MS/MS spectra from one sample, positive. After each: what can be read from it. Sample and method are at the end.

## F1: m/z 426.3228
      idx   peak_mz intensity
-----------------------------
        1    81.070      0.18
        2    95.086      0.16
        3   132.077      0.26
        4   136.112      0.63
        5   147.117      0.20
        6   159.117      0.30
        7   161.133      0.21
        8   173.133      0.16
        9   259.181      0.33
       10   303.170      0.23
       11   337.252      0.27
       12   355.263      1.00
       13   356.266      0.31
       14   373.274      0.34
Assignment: Composition C24H44NO5+; not identified further. Elutes at 4.0 min.
Peak assignments: 373.274 = C24H37O3+ (2 H2O + NH3 lost); 355.263 = C24H35O2+ (H9NO3 lost); 337.252 = C24H33O+ (H11NO4 lost); 173.133 = C13H17+; 161.133 = C12H17+; 159.117 = C12H15+; 147.117 = C11H15+; 95.086 = C7H11+; 81.070 = C6H9+

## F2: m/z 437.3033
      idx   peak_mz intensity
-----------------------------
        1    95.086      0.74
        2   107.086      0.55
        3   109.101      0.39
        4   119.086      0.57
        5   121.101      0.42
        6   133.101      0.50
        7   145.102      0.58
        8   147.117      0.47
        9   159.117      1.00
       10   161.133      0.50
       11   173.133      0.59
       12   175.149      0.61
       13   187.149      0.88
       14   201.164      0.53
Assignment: Level 3: related to the [M+H-H2O]+ ion of enoxolone, CC1(C(=O)O)CCC2(C)CCC3(C)C(=CC(=O)C4C5(C)CCC(O)C(C)(C)C5CCC43C)C2C1, with -CH4 (-16.0313 Da). That gives C29H41O3+. The link is tentative. Elutes at 4.6 min.
Peak assignments: 201.164 = C15H21+; 187.149 = C14H19+; 175.149 = C13H19+; 173.133 = C13H17+; 161.133 = C12H17+; 159.117 = C12H15+; 147.117 = C11H15+; 145.102 = C11H13+; 133.101 = C10H13+; 119.086 = C9H11+; 109.101 = C8H13+; 107.086 = C8H11+; 95.086 = C7H11+

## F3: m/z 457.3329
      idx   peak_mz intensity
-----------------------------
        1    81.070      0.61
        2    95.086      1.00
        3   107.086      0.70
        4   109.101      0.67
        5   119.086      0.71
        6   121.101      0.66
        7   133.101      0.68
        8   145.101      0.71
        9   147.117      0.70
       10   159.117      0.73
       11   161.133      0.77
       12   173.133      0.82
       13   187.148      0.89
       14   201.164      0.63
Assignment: Level 3: related to the [M+H-H2O]+ ion of Asiatic Acid, CC1CCC2(C(=O)O)CCC3(C)C(=CCC4C5(C)CC(O)C(O)C(C)(CO)C5CCC43C)C2C1C, with -CH2 (-14.0157 Da). Ion formula C29H45O4+. Treat the relationship as a lead only. Elutes at 4.5 min.
Peak assignments: 201.164 = C15H21+; 187.148 = C14H19+; 173.133 = C13H17+; 161.133 = C12H17+; 159.117 = C12H15+; 147.117 = C11H15+; 145.101 = C11H13+; 133.101 = C10H13+; 119.086 = C9H11+; 109.101 = C8H13+; 107.086 = C8H11+; 95.086 = C7H11+; 81.070 = C6H9+

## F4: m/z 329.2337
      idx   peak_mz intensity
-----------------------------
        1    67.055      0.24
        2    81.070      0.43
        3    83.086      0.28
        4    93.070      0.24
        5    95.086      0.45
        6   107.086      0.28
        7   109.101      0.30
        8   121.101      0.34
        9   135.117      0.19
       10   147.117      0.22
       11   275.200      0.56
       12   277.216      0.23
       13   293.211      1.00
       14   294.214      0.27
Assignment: Composition C18H33O5+; not identified further. Likely class: Fatty Acyls. Elutes at 3.8 min.
Peak assignments: 293.211 = C18H29O3+ (2 H2O lost); 275.200 = C18H27O2+ (3 H2O lost); 147.117 = C11H15+; 135.117 = C10H15+; 109.101 = C8H13+; 107.086 = C8H11+; 95.086 = C7H11+; 93.070 = C7H9+; 83.086 = C6H11+; 81.070 = C6H9+; 67.055 = C5H7+

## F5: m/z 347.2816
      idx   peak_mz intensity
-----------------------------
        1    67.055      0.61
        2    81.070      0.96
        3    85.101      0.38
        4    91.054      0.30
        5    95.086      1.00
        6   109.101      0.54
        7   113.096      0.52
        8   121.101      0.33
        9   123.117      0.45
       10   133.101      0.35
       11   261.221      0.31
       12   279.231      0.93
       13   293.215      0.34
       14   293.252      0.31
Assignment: C19H39O5+; most likely C19H38O5 as [M+H]+. No structure assigned. Likely class: Fatty Acyls. Elutes at 4.6 min.
Peak assignments: 279.231 = C18H31O2+ (CH8O3 lost); 261.221 = C18H29O+ (CH10O4 lost); 133.101 = C10H13+; 123.117 = C9H15+; 113.096 = C7H13O+; 109.101 = C8H13+; 95.086 = C7H11+; 91.054 = C7H7+; 85.101 = C6H13+; 81.070 = C6H9+; 67.055 = C5H7+
Structure candidates for C19H38O5 [M+H]+, most likely first: methyl (9S,12S,13S)-9,12,13-trihydroxyoctadecanoate, CCCCCC(O)C(O)CCC(O)CCCCCCCC(=O)OC: 30%; methyl 9,10,13-trihydroxyoctadecanoate, CCCCCC(O)CCC(O)C(O)CCCCCCCC(=O)OC: 5%; methyl 9,10,12-trihydroxyoctadecanoate, CCCCCCC(O)CC(O)C(O)CCCCCCCC(=O)OC: 3%; CCCCCC(O)C(O)CC(O)CCCCCCCCC(=O)OC (in silico): 3%; none of these: 59%

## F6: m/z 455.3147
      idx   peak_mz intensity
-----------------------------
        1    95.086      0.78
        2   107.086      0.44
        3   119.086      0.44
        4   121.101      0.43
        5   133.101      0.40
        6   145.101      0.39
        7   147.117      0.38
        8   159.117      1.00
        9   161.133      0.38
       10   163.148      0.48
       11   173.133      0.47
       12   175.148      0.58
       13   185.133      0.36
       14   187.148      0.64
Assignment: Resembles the [M+H-H2O]+ spectrum of Asiatic Acid (CC1CCC2(C(=O)O)CCC3(C)C(=CCC4C5(C)CC(O)C(O)C(C)(CO)C5CCC43C)C2C1C, m/z 471.3469); the precursor differs by -CH4. That gives C29H43O4+. The link is tentative. Elutes at 4.3 min.
Peak assignments: 187.148 = C14H19+; 185.133 = C14H17+; 175.148 = C13H19+; 173.133 = C13H17+; 163.148 = C12H19+; 161.133 = C12H17+; 159.117 = C12H15+; 147.117 = C11H15+; 145.101 = C11H13+; 133.101 = C10H13+; 119.086 = C9H11+; 107.086 = C8H11+; 95.086 = C7H11+

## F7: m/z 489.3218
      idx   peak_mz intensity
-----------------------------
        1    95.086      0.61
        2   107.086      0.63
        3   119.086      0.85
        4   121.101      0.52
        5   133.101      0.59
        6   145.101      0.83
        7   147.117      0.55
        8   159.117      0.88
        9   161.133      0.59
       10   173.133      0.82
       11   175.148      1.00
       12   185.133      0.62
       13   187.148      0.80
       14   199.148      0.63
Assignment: Level 3: related to the [M+H]+ ion of Bridgesigenin A, CC1(CO)CC2C3=CCC4C5(C)CCC(O)C(C)(C)C5CCC4(C)C3(C)C3CC2(CC1O)C(=O)O3, with +O -CH2 (+1.9793 Da). So [M+H]+ of C29H44O6. The formula is firmer than the structure. Elutes at 3.8 min.
Peak assignments: 199.148 = C15H19+; 187.148 = C14H19+; 185.133 = C14H17+; 175.148 = C13H19+; 173.133 = C13H17+; 161.133 = C12H17+; 159.117 = C12H15+; 147.117 = C11H15+; 145.101 = C11H13+; 133.101 = C10H13+; 119.086 = C9H11+; 107.086 = C8H11+

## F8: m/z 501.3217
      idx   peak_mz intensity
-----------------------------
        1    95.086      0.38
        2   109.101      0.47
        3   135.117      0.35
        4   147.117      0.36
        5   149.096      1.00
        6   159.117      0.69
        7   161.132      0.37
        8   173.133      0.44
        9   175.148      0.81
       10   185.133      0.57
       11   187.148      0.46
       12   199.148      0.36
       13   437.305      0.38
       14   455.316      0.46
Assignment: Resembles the [M+H]+ spectrum of ilexgeninA (CC1CCC2(C(=O)O)CCC3(C)C(=CCC4C5(C)CCC(O)C(C)(C(=O)O)C5CCC43C)C2C1(C)O, m/z 503.3367); the precursor differs by -H2. Formula C30H44O6, [M+H]+. Treat the relationship as a lead only. Elutes at 4.8 min.
Peak assignments: 437.305 = C29H41O3+ (CH2O2 + H2O lost); 199.148 = C15H19+; 187.148 = C14H19+; 185.133 = C14H17+; 175.148 = C13H19+; 173.133 = C13H17+; 161.132 = C12H17+; 159.117 = C12H15+; 147.117 = C11H15+; 135.117 = C10H15+; 109.101 = C8H13+; 95.086 = C7H11+

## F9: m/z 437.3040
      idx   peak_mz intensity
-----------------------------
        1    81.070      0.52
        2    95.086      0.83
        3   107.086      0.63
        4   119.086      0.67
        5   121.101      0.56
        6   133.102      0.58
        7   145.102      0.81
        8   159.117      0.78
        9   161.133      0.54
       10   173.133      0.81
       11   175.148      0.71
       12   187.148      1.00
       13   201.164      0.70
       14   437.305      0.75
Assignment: Composition C29H41O3+; not identified further. Elutes at 4.8 min.
Peak assignments: 437.305 = C29H41O3+ (precursor); 201.164 = C15H21+; 187.148 = C14H19+; 175.148 = C13H19+; 173.133 = C13H17+; 161.133 = C12H17+; 159.117 = C12H15+; 145.102 = C11H13+; 133.102 = C10H13+; 119.086 = C9H11+; 107.086 = C8H11+; 95.086 = C7H11+; 81.070 = C6H9+

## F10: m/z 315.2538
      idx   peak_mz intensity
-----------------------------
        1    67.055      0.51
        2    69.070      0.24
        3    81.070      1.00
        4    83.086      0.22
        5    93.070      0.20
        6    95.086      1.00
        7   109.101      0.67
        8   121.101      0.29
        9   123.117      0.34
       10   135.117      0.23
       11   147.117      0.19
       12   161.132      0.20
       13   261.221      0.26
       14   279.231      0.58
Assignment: C18H35O4+; most likely C18H34O4 as [M+H]+. No structure assigned. Elutes at 4.7 min.
Peak assignments: 279.231 = C18H31O2+ (2 H2O lost); 261.221 = C18H29O+ (3 H2O lost); 161.132 = C12H17+; 147.117 = C11H15+; 135.117 = C10H15+; 123.117 = C9H15+; 109.101 = C8H13+; 95.086 = C7H11+; 93.070 = C7H9+; 83.086 = C6H11+; 81.070 = C6H9+; 69.070 = C5H9+; 67.055 = C5H7+
Structure candidates for C18H34O4 [M+H]+, most likely first: 18-hydroxy-(9,10)-epoxy-octadecanoate, O=C(O)CCCCCCCC1OC1CCCCCCCCO: 10%; none of these: 90%

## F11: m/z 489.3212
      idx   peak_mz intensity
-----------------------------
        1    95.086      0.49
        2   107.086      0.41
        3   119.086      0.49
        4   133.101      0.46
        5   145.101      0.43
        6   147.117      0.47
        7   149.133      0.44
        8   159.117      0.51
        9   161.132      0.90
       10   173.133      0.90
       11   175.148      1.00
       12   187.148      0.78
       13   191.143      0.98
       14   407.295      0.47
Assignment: Composition C29H45O6+; not identified further. Elutes at 4.4 min.
Peak assignments: 407.295 = C28H39O2+ (CH6O4 lost); 191.143 = C13H19O+; 187.148 = C14H19+; 175.148 = C13H19+; 173.133 = C13H17+; 161.132 = C12H17+; 159.117 = C12H15+; 149.133 = C11H17+; 147.117 = C11H15+; 145.101 = C11H13+; 133.101 = C10H13+; 119.086 = C9H11+; 107.086 = C8H11+; 95.086 = C7H11+

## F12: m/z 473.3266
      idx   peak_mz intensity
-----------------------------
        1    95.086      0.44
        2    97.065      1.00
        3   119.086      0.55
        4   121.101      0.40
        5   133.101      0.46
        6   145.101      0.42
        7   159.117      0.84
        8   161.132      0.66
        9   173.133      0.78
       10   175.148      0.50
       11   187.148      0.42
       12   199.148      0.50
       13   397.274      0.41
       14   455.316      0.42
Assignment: Level 3: related to the [M+H-H2O]+ ion of Asiatic Acid, CC1CCC2(C(=O)O)CCC3(C)C(=CCC4C5(C)CC(O)C(O)C(C)(CO)C5CCC43C)C2C1C, with +O -CH2 (+1.9793 Da). Ion formula C29H45O5+. The scaffold is a hypothesis. Elutes at 4.3 min.
Peak assignments: 455.316 = C29H43O4+ (H2O lost); 199.148 = C15H19+; 187.148 = C14H19+; 175.148 = C13H19+; 173.133 = C13H17+; 161.132 = C12H17+; 159.117 = C12H15+; 145.101 = C11H13+; 133.101 = C10H13+; 119.086 = C9H11+; 97.065 = C6H9O+; 95.086 = C7H11+

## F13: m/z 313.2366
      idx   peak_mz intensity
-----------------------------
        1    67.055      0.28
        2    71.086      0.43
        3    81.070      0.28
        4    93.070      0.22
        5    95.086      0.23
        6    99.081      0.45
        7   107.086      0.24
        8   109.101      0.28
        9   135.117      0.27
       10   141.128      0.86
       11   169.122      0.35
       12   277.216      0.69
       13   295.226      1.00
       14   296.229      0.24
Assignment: Level 3: related to FA 18:2;O, with +O (+15.9949 Da). Formula C18H32O4, [M+H]+. The formula is firmer than the structure. Elutes at 4.2 min.
Peak assignments: 295.226 = C18H31O3+ (H2O lost); 277.216 = C18H29O2+ (2 H2O lost); 169.122 = C10H17O2+; 135.117 = C10H15+; 109.101 = C8H13+; 107.086 = C8H11+; 99.081 = C6H11O+; 95.086 = C7H11+; 93.070 = C7H9+; 81.070 = C6H9+; 71.086 = C5H11+; 67.055 = C5H7+

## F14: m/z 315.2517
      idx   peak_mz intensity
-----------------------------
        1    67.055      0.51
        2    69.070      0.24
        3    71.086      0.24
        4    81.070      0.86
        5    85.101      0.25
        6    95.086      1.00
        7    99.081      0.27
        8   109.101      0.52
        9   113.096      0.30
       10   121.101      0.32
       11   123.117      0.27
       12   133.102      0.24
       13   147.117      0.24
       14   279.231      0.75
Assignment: C18H35O4+; most likely C18H34O4 as [M+H]+. No structure assigned. Elutes at 4.9 min.
Peak assignments: 279.231 = C18H31O2+ (2 H2O lost); 147.117 = C11H15+; 133.102 = C10H13+; 123.117 = C9H15+; 113.096 = C7H13O+; 109.101 = C8H13+; 99.081 = C6H11O+; 95.086 = C7H11+; 85.101 = C6H13+; 81.070 = C6H9+; 71.086 = C5H11+; 69.070 = C5H9+; 67.055 = C5H7+
Structure candidates for C18H34O4 [M+H]+, most likely first: 18-hydroxy-(9,10)-epoxy-octadecanoate, O=C(O)CCCCCCCC1OC1CCCCCCCCO: 10%; none of these: 90%

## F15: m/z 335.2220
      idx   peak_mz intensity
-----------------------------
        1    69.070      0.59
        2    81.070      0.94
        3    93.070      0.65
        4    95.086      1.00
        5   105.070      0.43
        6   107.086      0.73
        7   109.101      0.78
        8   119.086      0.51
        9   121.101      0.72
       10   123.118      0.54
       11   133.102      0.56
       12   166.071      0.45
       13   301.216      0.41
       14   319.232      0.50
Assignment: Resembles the [M+H-H2O]+ spectrum of FA 18:3;O2 (m/z 293.2111); the precursor differs by +C2H2O. That gives C20H31O4+. The scaffold is a hypothesis. Elutes at 3.6 min.
Peak assignments: 133.102 = C10H13+; 119.086 = C9H11+; 109.101 = C8H13+; 107.086 = C8H11+; 105.070 = C8H9+; 95.086 = C7H11+; 93.070 = C7H9+; 81.070 = C6H9+; 69.070 = C5H9+

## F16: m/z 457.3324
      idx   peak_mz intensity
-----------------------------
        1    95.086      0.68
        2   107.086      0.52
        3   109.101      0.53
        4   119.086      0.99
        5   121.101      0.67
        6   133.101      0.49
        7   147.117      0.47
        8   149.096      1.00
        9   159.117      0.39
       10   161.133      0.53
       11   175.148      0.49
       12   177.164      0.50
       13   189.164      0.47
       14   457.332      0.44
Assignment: Composition C29H45O4+; not identified further. Elutes at 4.9 min.
Peak assignments: 457.332 = C29H45O4+ (precursor); 189.164 = C14H21+; 177.164 = C13H21+; 175.148 = C13H19+; 161.133 = C12H17+; 159.117 = C12H15+; 149.096 = C10H13O+; 147.117 = C11H15+; 133.101 = C10H13+; 119.086 = C9H11+; 109.101 = C8H13+; 107.086 = C8H11+; 95.086 = C7H11+

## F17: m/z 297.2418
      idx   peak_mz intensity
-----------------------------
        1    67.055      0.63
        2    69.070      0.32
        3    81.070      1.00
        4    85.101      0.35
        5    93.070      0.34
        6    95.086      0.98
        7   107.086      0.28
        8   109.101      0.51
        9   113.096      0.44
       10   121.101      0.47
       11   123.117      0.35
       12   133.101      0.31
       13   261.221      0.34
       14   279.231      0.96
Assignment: Composition C18H33O3+; not identified further. This ion alone may not settle the call. Elutes at 4.1 min.
Peak assignments: 279.231 = C18H31O2+ (H2O lost); 261.221 = C18H29O+ (2 H2O lost); 133.101 = C10H13+; 123.117 = C9H15+; 113.096 = C7H13O+; 109.101 = C8H13+; 107.086 = C8H11+; 95.086 = C7H11+; 93.070 = C7H9+; 85.101 = C6H13+; 81.070 = C6H9+; 69.070 = C5H9+; 67.055 = C5H7+

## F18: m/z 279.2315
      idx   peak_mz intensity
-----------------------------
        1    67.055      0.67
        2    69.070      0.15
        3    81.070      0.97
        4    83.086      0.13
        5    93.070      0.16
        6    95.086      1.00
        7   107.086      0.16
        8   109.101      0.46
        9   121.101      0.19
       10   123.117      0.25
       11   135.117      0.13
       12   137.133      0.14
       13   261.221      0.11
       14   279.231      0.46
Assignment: Composition C18H31O2+; not identified further. Likely class: Fatty Acyls. May be an in-source fragment. Elutes at 4.4 min.
Peak assignments: 279.231 = C18H31O2+ (precursor); 261.221 = C18H29O+ (H2O lost); 137.133 = C10H17+; 135.117 = C10H15+; 123.117 = C9H15+; 109.101 = C8H13+; 107.086 = C8H11+; 95.086 = C7H11+; 93.070 = C7H9+; 83.086 = C6H11+; 81.070 = C6H9+; 69.070 = C5H9+; 67.055 = C5H7+

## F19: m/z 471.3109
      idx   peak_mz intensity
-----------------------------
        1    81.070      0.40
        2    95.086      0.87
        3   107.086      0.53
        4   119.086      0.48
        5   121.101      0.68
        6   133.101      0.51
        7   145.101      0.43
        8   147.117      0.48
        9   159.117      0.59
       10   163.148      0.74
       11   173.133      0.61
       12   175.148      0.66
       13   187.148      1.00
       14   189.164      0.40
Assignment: Level 3: related to the [M+H-H2O]+ ion of Arjungenin, CC1(C)CCC2(C(=O)O)CCC3(C)C(=CCC4C5(C)CC(O)C(O)C(C)(CO)C5CCC43C)C2C1O, with -CH4 (-16.0313 Da). That gives C29H43O5+. The scaffold is a hypothesis. Elutes at 4.1 min.
Peak assignments: 189.164 = C14H21+; 187.148 = C14H19+; 175.148 = C13H19+; 173.133 = C13H17+; 163.148 = C12H19+; 159.117 = C12H15+; 147.117 = C11H15+; 145.101 = C11H13+; 133.101 = C10H13+; 119.086 = C9H11+; 107.086 = C8H11+; 95.086 = C7H11+

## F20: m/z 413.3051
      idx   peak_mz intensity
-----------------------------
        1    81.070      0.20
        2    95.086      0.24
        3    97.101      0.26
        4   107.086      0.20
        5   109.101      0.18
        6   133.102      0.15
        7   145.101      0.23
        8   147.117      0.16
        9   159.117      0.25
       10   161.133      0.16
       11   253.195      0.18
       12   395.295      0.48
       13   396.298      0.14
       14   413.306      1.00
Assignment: Composition C27H41O3+; not identified further. Likely class: Steroids and steroid derivatives. Elutes at 4.5 min.
Peak assignments: 413.306 = C27H41O3+ (precursor); 395.295 = C27H39O2+ (H2O lost); 253.195 = C19H25+; 161.133 = C12H17+; 159.117 = C12H15+; 147.117 = C11H15+; 145.101 = C11H13+; 133.102 = C10H13+; 109.101 = C8H13+; 107.086 = C8H11+; 97.101 = C7H13+; 95.086 = C7H11+; 81.070 = C6H9+

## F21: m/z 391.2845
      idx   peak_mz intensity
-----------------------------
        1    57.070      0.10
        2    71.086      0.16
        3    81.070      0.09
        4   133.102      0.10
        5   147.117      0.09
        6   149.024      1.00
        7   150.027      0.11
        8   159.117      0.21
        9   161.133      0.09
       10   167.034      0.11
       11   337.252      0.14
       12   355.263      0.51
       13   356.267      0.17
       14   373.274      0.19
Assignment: Composition C24H39O4+; not identified further. Likely class: Steroids and steroid derivatives. Elutes at 4.2 min.
Peak assignments: 373.274 = C24H37O3+ (H2O lost); 355.263 = C24H35O2+ (2 H2O lost); 337.252 = C24H33O+ (3 H2O lost); 167.034 = C8H7O4+; 161.133 = C12H17+; 159.117 = C12H15+; 149.024 = C8H5O3+; 147.117 = C11H15+; 133.102 = C10H13+; 81.070 = C6H9+; 71.086 = C5H11+; 57.070 = C4H9+

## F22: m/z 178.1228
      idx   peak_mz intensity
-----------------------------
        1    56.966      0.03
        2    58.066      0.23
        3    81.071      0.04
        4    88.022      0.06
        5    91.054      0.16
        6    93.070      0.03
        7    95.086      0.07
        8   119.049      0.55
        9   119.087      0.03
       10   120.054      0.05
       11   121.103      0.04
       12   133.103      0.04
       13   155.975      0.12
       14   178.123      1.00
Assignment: Composition C11H16NO+; not identified further. Elutes at 4.9 min.
Peak assignments: 178.123 = C11H16NO+ (precursor); 133.103 = C10H13+ (CH3NO lost); 119.087 = C9H11+ (C2H5NO lost); 119.049 = C8H7O+ (C3H9N lost); 95.086 = C7H11+ (C4H5NO lost); 93.070 = C7H9+ (C4H7NO lost); 91.054 = C7H7+ (C4H9NO lost); 81.071 = C6H9+ (C5H7NO lost); 58.066 = C3H8N+
Structure candidates for C11H16NO [M]+, most likely first: (3-formylphenyl)methyl-trimethylazanium, C[N+](C)(C)Cc1cccc(C=O)c1: 27%; (2-formylphenyl)methyl-trimethylazanium, C[N+](C)(C)Cc1ccccc1C=O: 27%; trimethyl(phenacyl)azanium, C[N+](C)(C)CC(=O)c1ccccc1: 16%; (4-formylphenyl)methyl-trimethylazanium, C[N+](C)(C)Cc1ccc(C=O)cc1: 4%; none of these: 26%

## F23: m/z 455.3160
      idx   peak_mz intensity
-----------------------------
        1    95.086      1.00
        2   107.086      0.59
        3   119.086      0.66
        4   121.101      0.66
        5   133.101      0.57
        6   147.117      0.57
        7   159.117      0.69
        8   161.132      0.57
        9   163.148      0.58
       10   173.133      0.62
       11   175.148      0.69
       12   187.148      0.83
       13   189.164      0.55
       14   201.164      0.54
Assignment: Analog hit: terpestacin | CC1=CCC2(C)C(=O)C(O)=C(C(C)CO)C2CC=C(C)C(O)CCC(C)=CCC1 | [M+H-H2O]+ | delta +70.0419 | +C4H6O. Ion formula C29H43O4+. The scaffold is a hypothesis. Elutes at 4.8 min.
Peak assignments: 201.164 = C15H21+; 189.164 = C14H21+; 187.148 = C14H19+; 173.133 = C13H17+; 163.148 = C12H19+; 161.132 = C12H17+; 159.117 = C12H15+; 147.117 = C11H15+; 133.101 = C10H13+; 119.086 = C9H11+; 107.086 = C8H11+; 95.086 = C7H11+

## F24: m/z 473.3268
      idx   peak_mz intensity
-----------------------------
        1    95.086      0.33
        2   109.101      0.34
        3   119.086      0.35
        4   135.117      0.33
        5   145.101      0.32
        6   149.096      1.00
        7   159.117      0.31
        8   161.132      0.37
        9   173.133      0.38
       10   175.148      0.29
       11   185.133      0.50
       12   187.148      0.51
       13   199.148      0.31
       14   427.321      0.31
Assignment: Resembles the [M+H]+ spectrum of Platanic acid (CC(=O)C1CCC2(C(=O)O)CCC3(C)C(CCC4C5(C)CCC(O)C(C)(C)C5CCC43C)C12, m/z 459.3469); the precursor differs by +O -H2. That gives C29H44O5 ([M+H]+). Most simply CH2 oxidized to a carbonyl, position undetermined. The link is tentative. Elutes at 4.6 min.
Peak assignments: 427.321 = C28H43O3+ (CH2O2 lost); 187.148 = C14H19+; 185.133 = C14H17+; 175.148 = C13H19+; 173.133 = C13H17+; 161.132 = C12H17+; 159.117 = C12H15+; 149.096 = C10H13O+; 145.101 = C11H13+; 135.117 = C10H15+; 119.086 = C9H11+; 109.101 = C8H13+; 95.086 = C7H11+

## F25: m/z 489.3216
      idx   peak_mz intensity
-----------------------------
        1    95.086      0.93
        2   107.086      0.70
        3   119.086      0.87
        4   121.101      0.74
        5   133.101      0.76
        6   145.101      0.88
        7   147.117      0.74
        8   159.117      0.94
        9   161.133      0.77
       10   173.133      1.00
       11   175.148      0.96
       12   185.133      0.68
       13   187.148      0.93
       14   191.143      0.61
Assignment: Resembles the [M+H-H2O]+ spectrum of Arjungenin (CC1(C)CCC2(C(=O)O)CCC3(C)C(=CCC4C5(C)CC(O)C(O)C(C)(CO)C5CCC43C)C2C1O, m/z 487.3418); the precursor differs by +O -CH2. Ion formula C29H45O6+. The scaffold is a hypothesis. Elutes at 4.2 min.
Peak assignments: 191.143 = C13H19O+; 187.148 = C14H19+; 185.133 = C14H17+; 175.148 = C13H19+; 173.133 = C13H17+; 161.133 = C12H17+; 159.117 = C12H15+; 147.117 = C11H15+; 145.101 = C11H13+; 133.101 = C10H13+; 119.086 = C9H11+; 95.086 = C7H11+

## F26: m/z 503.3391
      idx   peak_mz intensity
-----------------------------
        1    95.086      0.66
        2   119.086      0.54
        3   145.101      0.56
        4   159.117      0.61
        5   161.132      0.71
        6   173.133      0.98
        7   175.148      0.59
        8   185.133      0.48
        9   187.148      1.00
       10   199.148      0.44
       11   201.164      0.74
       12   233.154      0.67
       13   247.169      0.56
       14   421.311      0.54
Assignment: Tentative: ilexgeninA (C30H46O6, [M+H]+), CC1CCC2(C(=O)O)CCC3(C)C(=CCC4C5(C)CCC(O)C(C)(C(=O)O)C5CCC43C)C2C1(C)O, or a close isomer. Elutes at 4.4 min.
Peak assignments: 421.311 = C29H41O2+ (CH6O4 lost); 247.169 = C16H23O2+; 201.164 = C15H21+; 199.148 = C15H19+; 187.148 = C14H19+; 185.133 = C14H17+; 175.148 = C13H19+; 173.133 = C13H17+; 161.132 = C12H17+; 159.117 = C12H15+; 145.101 = C11H13+; 119.086 = C9H11+; 95.086 = C7H11+

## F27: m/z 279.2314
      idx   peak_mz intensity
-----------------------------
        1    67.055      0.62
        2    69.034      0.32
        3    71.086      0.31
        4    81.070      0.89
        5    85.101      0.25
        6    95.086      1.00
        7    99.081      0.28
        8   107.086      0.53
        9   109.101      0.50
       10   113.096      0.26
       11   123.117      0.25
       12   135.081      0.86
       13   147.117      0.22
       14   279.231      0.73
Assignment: Composition C18H31O2+; not identified further. Likely class: Fatty Acyls. Elutes at 4.9 min.
Peak assignments: 279.231 = C18H31O2+ (precursor); 147.117 = C11H15+; 135.081 = C9H11O+; 123.117 = C9H15+; 113.096 = C7H13O+; 109.101 = C8H13+; 107.086 = C8H11+; 99.081 = C6H11O+; 95.086 = C7H11+; 85.101 = C6H13+; 81.070 = C6H9+; 71.086 = C5H11+; 69.034 = C4H5O+; 67.055 = C5H7+

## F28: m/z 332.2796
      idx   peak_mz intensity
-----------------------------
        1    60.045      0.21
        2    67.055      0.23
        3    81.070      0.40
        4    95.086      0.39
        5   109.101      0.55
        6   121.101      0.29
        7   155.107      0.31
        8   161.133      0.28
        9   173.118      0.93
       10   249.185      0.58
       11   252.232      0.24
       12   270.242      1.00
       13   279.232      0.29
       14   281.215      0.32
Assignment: Composition C18H38NO4+; not identified further. Elutes at 4.6 min.
Peak assignments: 279.232 = C18H31O2+ (2 H2O + NH3 lost); 270.242 = C16H32NO2+ (C2H6O2 lost); 252.232 = C16H30NO+ (C2H8O3 lost); 173.118 = C9H17O3+; 161.133 = C12H17+; 155.107 = C9H15O2+; 109.101 = C8H13+; 95.086 = C7H11+; 81.070 = C6H9+; 67.055 = C5H7+

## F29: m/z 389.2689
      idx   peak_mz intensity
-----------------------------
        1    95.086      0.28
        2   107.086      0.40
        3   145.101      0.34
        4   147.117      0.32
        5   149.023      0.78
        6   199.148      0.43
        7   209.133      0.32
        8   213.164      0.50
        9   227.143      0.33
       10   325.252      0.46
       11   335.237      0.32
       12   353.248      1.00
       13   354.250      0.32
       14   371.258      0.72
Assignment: Composition C24H37O4+; not identified further. Likely class: Steroids and steroid derivatives. May be an in-source fragment. Elutes at 3.6 min.
Peak assignments: 371.258 = C24H35O3+ (H2O lost); 353.248 = C24H33O2+ (2 H2O lost); 335.237 = C24H31O+ (3 H2O lost); 325.252 = C23H33O+ (CH2O2 + H2O lost); 227.143 = C16H19O+; 213.164 = C16H21+; 209.133 = C16H17+; 199.148 = C15H19+; 149.023 = C8H5O3+; 147.117 = C11H15+; 145.101 = C11H13+; 107.086 = C8H11+; 95.086 = C7H11+

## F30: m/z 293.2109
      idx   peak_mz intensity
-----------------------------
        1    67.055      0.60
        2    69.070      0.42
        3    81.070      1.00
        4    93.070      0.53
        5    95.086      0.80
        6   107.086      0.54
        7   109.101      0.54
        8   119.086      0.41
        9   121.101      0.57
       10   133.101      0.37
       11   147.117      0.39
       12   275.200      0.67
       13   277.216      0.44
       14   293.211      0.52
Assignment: Composition C18H29O3+; not identified further. Likely class: Fatty Acyls. Elutes at 4.6 min.
Peak assignments: 293.211 = C18H29O3+ (precursor); 275.200 = C18H27O2+ (H2O lost); 147.117 = C11H15+; 133.101 = C10H13+; 119.086 = C9H11+; 109.101 = C8H13+; 107.086 = C8H11+; 95.086 = C7H11+; 93.070 = C7H9+; 81.070 = C6H9+; 69.070 = C5H9+; 67.055 = C5H7+

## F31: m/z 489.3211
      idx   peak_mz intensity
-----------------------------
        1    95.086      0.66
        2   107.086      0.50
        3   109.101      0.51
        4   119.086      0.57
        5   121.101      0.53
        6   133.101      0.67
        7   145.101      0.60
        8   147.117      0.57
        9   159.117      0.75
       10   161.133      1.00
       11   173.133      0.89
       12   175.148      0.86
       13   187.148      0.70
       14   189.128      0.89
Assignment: C29H45O6+; most likely C29H44O6 as [M+H]+. No structure assigned. Elutes at 4.8 min.
Peak assignments: 189.128 = C13H17O+; 187.148 = C14H19+; 175.148 = C13H19+; 173.133 = C13H17+; 161.133 = C12H17+; 159.117 = C12H15+; 147.117 = C11H15+; 145.101 = C11H13+; 133.101 = C10H13+; 119.086 = C9H11+; 109.101 = C8H13+; 107.086 = C8H11+; 95.086 = C7H11+
Structure candidates for C29H44O6 [M+H]+, most likely first: CC1(C)CCC2(C(=O)O)CCC3=C(CCC4C3(C)CCC3C4(C)CC(O)C(O)C3(C)C(=O)O)C2C1: 15%; none of these: 85%

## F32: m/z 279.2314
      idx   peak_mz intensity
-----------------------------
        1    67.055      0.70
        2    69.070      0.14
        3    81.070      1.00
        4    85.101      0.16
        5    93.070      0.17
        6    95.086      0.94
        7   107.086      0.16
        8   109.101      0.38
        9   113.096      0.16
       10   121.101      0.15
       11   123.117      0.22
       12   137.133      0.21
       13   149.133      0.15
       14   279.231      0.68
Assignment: Composition C18H31O2+; not identified further. Likely class: Fatty Acyls. Elutes at 4.0 min.
Peak assignments: 279.231 = C18H31O2+ (precursor); 149.133 = C11H17+; 137.133 = C10H17+; 123.117 = C9H15+; 113.096 = C7H13O+; 109.101 = C8H13+; 107.086 = C8H11+; 95.086 = C7H11+; 93.070 = C7H9+; 85.101 = C6H13+; 81.070 = C6H9+; 69.070 = C5H9+; 67.055 = C5H7+

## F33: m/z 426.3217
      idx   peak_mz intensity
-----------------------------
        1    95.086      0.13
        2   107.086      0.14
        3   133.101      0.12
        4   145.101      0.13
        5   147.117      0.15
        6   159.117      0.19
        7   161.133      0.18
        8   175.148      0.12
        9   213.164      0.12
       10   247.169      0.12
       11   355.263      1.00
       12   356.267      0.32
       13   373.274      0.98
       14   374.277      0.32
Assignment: cholic acid, CC(CCC(=O)O)C1CCC2C3C(O)CC4CC(O)CCC4(C)C3CC(O)C12C or a close isomer (C24H40O5, [M+NH4]+). Likely class: Steroids and steroid derivatives. Elutes at 4.4 min.
Peak assignments: 373.274 = C24H37O3+ (2 H2O + NH3 lost); 355.263 = C24H35O2+ (H9NO3 lost); 213.164 = C16H21+; 175.148 = C13H19+; 161.133 = C12H17+; 159.117 = C12H15+; 147.117 = C11H15+; 145.101 = C11H13+; 133.101 = C10H13+; 107.086 = C8H11+; 95.086 = C7H11+
Structure candidates for C24H40O5 [M+NH4]+, most likely first: cholic acid, CC(CCC(=O)O)C1CCC2C3C(O)CC4CC(O)CCC4(C)C3CC(O)C12C: 45%; Muricholic acid, CC(CCC(=O)O)C1CCC2C3C(O)C(O)C4CC(O)CCC4(C)C3CCC12C: 10%; CC(CCC(=O)O)C1C(O)CC2C3C(O)CC4CCCCC4(C)C3CC(O)C21C: 7%; CC(CCC(=O)O)C1CC(O)C2C3CCC4CC(O)CCC4(C)C3C(O)CC12C: 5%; 1,3,12-Trihydroxycholan-24-oic acid, CC(CCC(=O)O)C1CCC2C3CCC4CC(O)CC(O)C4(C)C3CC(O)C12C: 4%; none of these: 29%

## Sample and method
Source: Mus musculus
MS platform: Q-Exactive
Preparation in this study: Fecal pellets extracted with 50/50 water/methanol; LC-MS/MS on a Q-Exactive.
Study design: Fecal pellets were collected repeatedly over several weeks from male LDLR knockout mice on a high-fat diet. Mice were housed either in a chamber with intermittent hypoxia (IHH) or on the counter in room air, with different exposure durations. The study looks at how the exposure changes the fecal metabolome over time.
Run details: genotype: LDLR knockout; treatment: room air control; dose: 8 weeks; cage: 3; latitude and longitude as deposited: 32.84 N, 117.26 W; time: collection 1; setting: On counter; extract: 50/50 water/methanol; material: feces; medium: high-fat diet
Dataset: Mouse Fecal Metabolites
